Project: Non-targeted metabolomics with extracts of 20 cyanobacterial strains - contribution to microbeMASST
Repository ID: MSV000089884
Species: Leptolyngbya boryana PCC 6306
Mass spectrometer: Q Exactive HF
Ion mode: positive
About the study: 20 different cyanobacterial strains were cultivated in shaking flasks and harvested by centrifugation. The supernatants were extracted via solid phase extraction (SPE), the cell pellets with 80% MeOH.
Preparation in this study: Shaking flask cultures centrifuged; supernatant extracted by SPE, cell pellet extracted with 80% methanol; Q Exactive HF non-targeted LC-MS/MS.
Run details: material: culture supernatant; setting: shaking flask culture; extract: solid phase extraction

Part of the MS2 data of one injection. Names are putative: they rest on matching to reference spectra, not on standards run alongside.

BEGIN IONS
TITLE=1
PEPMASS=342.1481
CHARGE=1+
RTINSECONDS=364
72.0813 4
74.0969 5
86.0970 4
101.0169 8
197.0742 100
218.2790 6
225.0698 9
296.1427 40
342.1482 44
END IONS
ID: C15H24N3O4S+; most likely C15H23N3O4S as [M+H]+. No structure assigned. Class: Carboxylic acids and derivatives.
Annotated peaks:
- 72.0813 = C4H10N+
- 74.0969 = C4H12N+
- 86.0970 = C5H12N+
- 101.0169 = C3H5N2S+
- 197.0742 = C9H13N2OS+
- 225.0698 = C10H13N2O2S+
- 296.1427 = C14H22N3O2S+ (loss of CH2O2)
- 342.1482 = C15H24N3O4S+ precursor

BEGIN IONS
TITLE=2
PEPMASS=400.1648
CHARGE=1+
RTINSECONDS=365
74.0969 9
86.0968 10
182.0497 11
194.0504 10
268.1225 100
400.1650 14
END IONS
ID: C16H26N5O5S+; most likely C16H25N5O5S as [M+H]+. No structure assigned. Class: Purine nucleosides.
Possible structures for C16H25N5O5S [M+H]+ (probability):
- CSc1nc(NCCC(C)CO)c2ncn(C3OC(CO)C(O)C3O)c2n1: 0.46
- none of these: 0.54
Annotated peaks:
- 74.0969 = C4H12N+
- 86.0968 = C5H12N+
- 194.0504 = C7H8N5S+
- 400.1650 = C16H26N5O5S+ precursor

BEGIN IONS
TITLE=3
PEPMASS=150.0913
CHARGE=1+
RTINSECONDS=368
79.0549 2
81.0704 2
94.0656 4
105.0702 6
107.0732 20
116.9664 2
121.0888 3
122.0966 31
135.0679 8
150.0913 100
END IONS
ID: Tentative: 4-(Dimethylamino)benzaldehyde (C9H11NO, [M+H]+), CN(C)c1ccc(C=O)cc1, or a close isomer. The spectrum does not separate it from N-(2,4-Dimethylphenyl)formamide (Cc1ccc(NC=O)c(C)c1).
Annotated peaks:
- 107.0732 = C7H9N+•
- 121.0888 = C8H11N+•
- 122.0966 = C8H12N+ (loss of CO)
- 135.0679 = C8H9NO+•
- 150.0913 = C9H12NO+ precursor

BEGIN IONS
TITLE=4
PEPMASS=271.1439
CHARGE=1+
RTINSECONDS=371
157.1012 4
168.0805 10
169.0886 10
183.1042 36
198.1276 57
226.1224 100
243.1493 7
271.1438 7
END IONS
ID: C16H19N2O2+; most likely C16H18N2O2 as [M+H]+. No structure assigned.
Possible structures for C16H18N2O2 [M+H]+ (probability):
- CC1=CC(C)(C)N2C(=O)C(NC=O)c3cc(C)cc1c32: 0.07
- CC(=CCc1ccc2c(c1)NC(=O)C2=C(C)C)C(N)=O: 0.07
- CC1=CC(C)(C)N2C(=O)C(NC=O)c3c(C)ccc1c32: 0.07
- none of these: 0.79
Annotated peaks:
- 157.1012 = C12H13+
- 168.0805 = C12H10N+
- 183.1042 = C13H13N+•
- 198.1276 = C14H16N+ (loss of C2H3NO2)
- 226.1224 = C15H16NO+ (loss of CH3NO)
- 243.1493 = C15H19N2O+ (loss of CO)
- 271.1438 = C16H19N2O2+ precursor

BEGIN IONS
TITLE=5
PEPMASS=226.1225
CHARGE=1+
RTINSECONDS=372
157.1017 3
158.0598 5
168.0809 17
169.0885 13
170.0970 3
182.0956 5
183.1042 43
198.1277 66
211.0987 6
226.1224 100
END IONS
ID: Composition C15H16NO+; not identified further.
Annotated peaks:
- 157.1017 = C12H13+ (loss of C3H3NO)
- 158.0598 = C10H8NO+ (loss of C5H8)
- 168.0809 = C12H10N+ (loss of C3H6O)
- 169.0885 = C12H11N+•
- 170.0970 = C12H12N+ (loss of C3H4O)
- 183.1042 = C13H13N+•
- 198.1277 = C14H16N+ (loss of CO)
- 226.1224 = C15H16NO+ precursor
